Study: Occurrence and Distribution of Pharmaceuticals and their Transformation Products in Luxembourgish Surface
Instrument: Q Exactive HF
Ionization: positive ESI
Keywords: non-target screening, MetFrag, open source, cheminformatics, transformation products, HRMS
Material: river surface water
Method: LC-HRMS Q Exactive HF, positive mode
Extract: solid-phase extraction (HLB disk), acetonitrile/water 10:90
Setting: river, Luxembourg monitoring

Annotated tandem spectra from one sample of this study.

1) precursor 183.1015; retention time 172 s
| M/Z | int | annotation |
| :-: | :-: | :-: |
| 121.0648 | 1.00 | C8H9O+ (loss of C2H6O2) |
| 98.9842 | 0.53 |  |
| 127.0155 | 0.45 |  |
| 160.0124 | 0.28 |  |
| 89.0598 | 0.27 | C4H9O2+ (loss of C6H6O) |
| 93.0700 | 0.27 | C7H9+ (loss of C3H6O3) |
| 105.0336 | 0.27 | C7H5O+ (loss of C3H10O2) |
| 155.0468 | 0.23 |  |
| 113.9638 | 0.19 |  |
| 95.0492 | 0.17 | C6H7O+ (loss of C4H8O2) |
| 183.1017 | 0.15 | C10H15O3+ precursor |
| 131.9743 | 0.13 |  |
| 159.9691 | 0.12 |  |
| 95.0857 | 0.11 | C7H11+ (loss of C3H4O3) |
| 165.0910 | 0.11 | C10H13O2+ (loss of H2O) |
| 109.1012 | 0.09 | C8H13+ (loss of C2H2O3) |
| 123.0805 | 0.08 | C8H11O+ (loss of C2H4O2) |
| 150.9690 | 0.08 |  |
| 81.0700 | 0.08 | C6H9+ |
| 104.9633 | 0.06 |  |
| 137.0961 | 0.06 | C9H13O+ (loss of CH2O2) |
| 159.0134 | 0.06 |  |
ID: C10H15O3+; most likely C10H14O3 as [M+H]+. No structure assigned.
Candidates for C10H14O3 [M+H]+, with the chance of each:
- 2-(2-phenoxyethoxy)ethanol, OCCOCCOc1ccccc1: 43%
- not listed: 57%

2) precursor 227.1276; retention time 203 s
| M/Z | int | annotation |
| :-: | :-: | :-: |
| 121.0648 | 1.00 | C8H9O+ |
| 89.0597 | 0.32 | C4H9O2+ |
| 93.0701 | 0.21 | C7H9+ |
| 165.0915 | 0.11 | C10H13O2+ (loss of C2H6O2) |
| 135.1168 | 0.06 | C10H15+ (loss of C2H4O4) |
| 91.0544 | 0.06 | C7H7+ |
| 69.0700 | 0.06 | C5H9+ |
| 95.0492 | 0.05 | C6H7O+ |
| 95.0855 | 0.05 | C7H11+ |
| 109.1012 | 0.05 | C8H13+ |
| 149.1326 | 0.05 | C11H17+ (loss of CH2O4) |
| 83.0855 | 0.05 | C6H11+ |
| 81.0699 | 0.04 | C6H9+ |
| 57.0702 | 0.04 | C4H9+ |
| 227.1262 | 0.04 | C12H19O4+ precursor |
| 99.0805 | 0.04 |  |
| 97.1012 | 0.03 |  |
| 181.1234 | 0.03 |  |
| 209.1536 | 0.03 |  |
| 123.1169 | 0.03 |  |
| 71.0493 | 0.03 |  |
| 213.1907 | 0.03 |  |
ID: Best ion formula, uncertain: C12H19O4+.

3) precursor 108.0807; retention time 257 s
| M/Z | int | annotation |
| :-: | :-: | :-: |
| 108.0808 | 1.00 | C7H10N+ precursor |
| 93.0574 | 0.18 | C6H7N+• |
| 80.0495 | 0.04 | C5H6N+ (loss of C2H4) |
| 57.9350 | 0.04 |  |
| 91.0543 | 0.03 | C7H7+ (loss of NH3) |
| 92.0576 | 0.02 |  |
| 106.0732 | 0.01 |  |
| 96.0445 | 0.01 |  |
| 80.0575 | 0.01 |  |
| 79.0543 | 0.01 | C6H7+ (loss of CH3N) |
| 62.9998 | 0.01 |  |
| 76.0334 | 0.01 |  |
ID: C7H10N+; most likely C7H9N as [M+H]+. No structure assigned.
Candidates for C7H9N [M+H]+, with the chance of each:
- o-Toluidine, Cc1ccccc1N: 25%
- 4-Methylaniline, Cc1ccc(N)cc1: 6%
- not listed: 69%

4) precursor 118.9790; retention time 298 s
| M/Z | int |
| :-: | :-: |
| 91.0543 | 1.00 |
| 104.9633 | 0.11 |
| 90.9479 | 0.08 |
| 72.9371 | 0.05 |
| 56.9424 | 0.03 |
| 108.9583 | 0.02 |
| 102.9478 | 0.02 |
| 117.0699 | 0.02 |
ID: Unassigned.

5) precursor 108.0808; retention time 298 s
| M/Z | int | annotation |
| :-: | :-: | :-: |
| 108.0808 | 1.00 | C7H10N+ precursor |
| 93.0574 | 0.11 | C6H7N+• |
| 57.9350 | 0.04 |  |
| 80.0495 | 0.03 | C5H6N+ (loss of C2H4) |
| 91.0543 | 0.03 | C7H7+ (loss of NH3) |
| 92.0576 | 0.01 |  |
| 96.0444 | 0.01 |  |
| 93.9561 | 0.01 |  |
| 60.9477 | 0.01 |  |
| 50.9844 | 0.01 |  |
ID: C7H10N+; most likely C7H9N as [M+H]+. No structure assigned.
Candidates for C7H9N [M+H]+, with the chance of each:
- o-Toluidine, Cc1ccccc1N: 24%
- 4-Methylaniline, Cc1ccc(N)cc1: 6%
- not listed: 70%
